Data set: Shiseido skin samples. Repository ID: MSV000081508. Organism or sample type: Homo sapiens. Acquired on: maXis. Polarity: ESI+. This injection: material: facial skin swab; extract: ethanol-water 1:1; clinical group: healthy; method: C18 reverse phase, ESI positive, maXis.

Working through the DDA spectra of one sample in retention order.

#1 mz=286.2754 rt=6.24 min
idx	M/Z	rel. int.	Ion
1	286.274	1.00	precursor
2	268.262	0.13	C17H34NO+ (H2O lost)
3	76.076	0.12	C3H10NO+
4	269.265	0.09
5	77.081	0.05
6	284.331	0.03
7	270.253	0.03
8	151.161	0.02
9	95.086	0.02	C7H11+
10	229.089	0.01
11	269.315	0.01
12	273.085	0.01
13	222.909	0.01
14	267.229	0.01
15	249.220	0.01
16	109.105	0.01
17	137.128	0.01
18	111.113	0.01
19	267.125	0.01
20	239.889	0.01
21	113.132	0.01	C8H17+
22	240.877	0.01
Call: Ion C17H36NO2+, likely [M+H]+ of C17H35NO2; structure open. Confidence 0.96.
Chance of each structure for C17H35NO2 [M+H]+: N-(2-hydroxypropyl)tetradecanamide, CCCCCCCCCCCCCC(=O)NCC(C)O, p=0.46; not listed, p=0.54

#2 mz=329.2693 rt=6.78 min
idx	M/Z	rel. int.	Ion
1	237.222	1.00	C16H29O+ (C3H8O3 lost)
2	311.254	0.60
3	219.210	0.47	C16H27+
4	220.214	0.30
5	121.102	0.29	C9H13+
6	135.118	0.28	C10H15+
7	255.231	0.28	C16H31O2+ (C3H6O2 lost)
8	95.087	0.24	C7H11+
9	123.119	0.22
10	93.072	0.20	C7H9+
11	238.226	0.18
12	219.022	0.16
13	149.131	0.14
14	103.038	0.13	C4H7O3+
15	77.005	0.12
16	97.063	0.12	C6H9O+
17	98.104	0.12
18	138.142	0.12
19	312.262	0.12
20	203.016	0.12
21	240.130	0.10
22	297.905	0.10
Call: Ion formula C19H37O4+; adduct and structure open. Confidence 0.97.

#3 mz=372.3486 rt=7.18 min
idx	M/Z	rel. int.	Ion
1	296.295	1.00	C19H38NO+ (C3H8O2 lost)
2	372.348	0.26	precursor
3	297.296	0.22
4	298.304	0.02
5	80.052	0.01
Call: Ion formula C22H46NO3+; adduct and structure open. Confidence 0.97.

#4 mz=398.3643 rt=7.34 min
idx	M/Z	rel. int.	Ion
1	322.311	1.00	C21H40NO+ (C3H8O2 lost)
2	398.362	0.42	precursor
3	323.314	0.19
4	324.321	0.04
5	134.118	0.02
6	274.891	0.01
Call: Ion formula C24H48NO3+; adduct and structure open. Confidence 0.99.
